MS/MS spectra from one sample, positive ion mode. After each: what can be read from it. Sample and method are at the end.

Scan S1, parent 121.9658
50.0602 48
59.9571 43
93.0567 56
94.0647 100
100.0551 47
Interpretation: No annotation. Retention 768 s. Energy setting: 35.

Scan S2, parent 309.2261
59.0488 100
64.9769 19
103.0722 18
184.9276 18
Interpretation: The ion is C15H33O6+. Estimated probability 0.93. Retention 781 s. Energy setting: 35.
Candidates for C15H32O6 [M+H]+, with the chance of each: 0.46 PPG (5), CC(O)COC(C)COC(C)COC(C)COC(C)CO; 0.03 1,2,3-Tris((1-ethoxy)ethoxy)propane, CCOC(C)OCC(COC(C)OCC)OC(C)OCC; 0.51 other

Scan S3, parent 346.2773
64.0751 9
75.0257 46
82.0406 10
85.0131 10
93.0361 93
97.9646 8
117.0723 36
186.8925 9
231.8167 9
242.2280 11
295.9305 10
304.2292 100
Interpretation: Unassigned. Retention 798 s. Energy setting: 35.

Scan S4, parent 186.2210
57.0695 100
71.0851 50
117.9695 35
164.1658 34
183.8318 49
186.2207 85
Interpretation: Fragment formulas: 71.0851 C5H11+, 57.0695 C4H9+. The ion is C12H28N+. Class: Organonitrogen compounds. Estimated probability 1.00. Retention 800 s. Energy setting: 35.

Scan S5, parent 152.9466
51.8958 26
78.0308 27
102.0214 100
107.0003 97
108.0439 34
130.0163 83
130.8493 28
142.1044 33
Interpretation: No confident match or formula. Retention 812 s. Energy setting: 35.

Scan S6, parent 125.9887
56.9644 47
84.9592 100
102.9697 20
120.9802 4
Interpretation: No annotation. Retention 827 s. Energy setting: 35.

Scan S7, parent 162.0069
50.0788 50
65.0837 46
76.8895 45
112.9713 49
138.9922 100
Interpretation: No confident match or formula. Retention 828 s. Energy setting: 35.

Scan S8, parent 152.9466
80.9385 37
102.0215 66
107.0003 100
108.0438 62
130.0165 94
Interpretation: No confident match or formula. Retention 833 s. Energy setting: 35.

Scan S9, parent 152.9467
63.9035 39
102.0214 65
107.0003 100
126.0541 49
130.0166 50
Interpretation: No confident match or formula. Retention 841 s. Energy setting: 35.

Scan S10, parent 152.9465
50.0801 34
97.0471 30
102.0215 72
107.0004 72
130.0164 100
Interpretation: Unassigned. Retention 844 s. Energy setting: 35.

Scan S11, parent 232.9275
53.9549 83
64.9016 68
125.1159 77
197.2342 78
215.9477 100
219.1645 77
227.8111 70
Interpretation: No confident match or formula. Retention 844 s. Energy setting: 35.

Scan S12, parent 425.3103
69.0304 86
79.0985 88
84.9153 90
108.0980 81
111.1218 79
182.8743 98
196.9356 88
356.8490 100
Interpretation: Unassigned. Retention 845 s. Energy setting: 35.

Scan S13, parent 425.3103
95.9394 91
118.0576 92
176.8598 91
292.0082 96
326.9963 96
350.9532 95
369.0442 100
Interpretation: No annotation. Retention 851 s. Energy setting: 35.

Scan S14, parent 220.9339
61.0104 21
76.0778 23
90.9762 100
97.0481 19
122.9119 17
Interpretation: Not annotated. Retention 856 s. Energy setting: 35.

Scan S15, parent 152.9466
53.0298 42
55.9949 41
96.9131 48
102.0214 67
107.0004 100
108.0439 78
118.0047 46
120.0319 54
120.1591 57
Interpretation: Not annotated. Retention 857 s. Energy setting: 35.

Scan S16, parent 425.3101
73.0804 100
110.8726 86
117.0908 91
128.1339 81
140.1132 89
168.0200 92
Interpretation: No confident match or formula. Retention 857 s. Energy setting: 35.

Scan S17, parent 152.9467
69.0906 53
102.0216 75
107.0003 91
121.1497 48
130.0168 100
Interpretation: Not annotated. Retention 869 s. Energy setting: 35.

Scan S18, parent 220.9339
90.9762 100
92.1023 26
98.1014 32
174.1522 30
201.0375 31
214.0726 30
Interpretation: No confident match or formula. Retention 881 s. Energy setting: 35.

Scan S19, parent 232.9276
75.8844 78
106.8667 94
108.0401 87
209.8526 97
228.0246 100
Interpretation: Not annotated. Retention 881 s. Energy setting: 35.

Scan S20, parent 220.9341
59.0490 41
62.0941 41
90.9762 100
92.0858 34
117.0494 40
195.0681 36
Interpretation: No confident match or formula. Retention 884 s. Energy setting: 35.

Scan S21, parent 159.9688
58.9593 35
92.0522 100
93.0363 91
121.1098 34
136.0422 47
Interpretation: No confident match or formula. Retention 890 s. Energy setting: 35.

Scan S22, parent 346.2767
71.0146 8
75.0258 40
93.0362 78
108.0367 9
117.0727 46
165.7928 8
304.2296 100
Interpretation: Formula C19H39NO2S ([M+H]+), rings plus double bonds: 1. No structure assigned. Retention 892 s. Energy setting: 35.

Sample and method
Organism: Homo sapiens
Acquired on: Obitrap ID-X Tribrid
Method: HILIC, positive ESI, metabolomics
Material: tibial bone
Clinical group: deceased body donor
Time: 834 days post-mortem
Decomposition stage: Skeletonised
Study: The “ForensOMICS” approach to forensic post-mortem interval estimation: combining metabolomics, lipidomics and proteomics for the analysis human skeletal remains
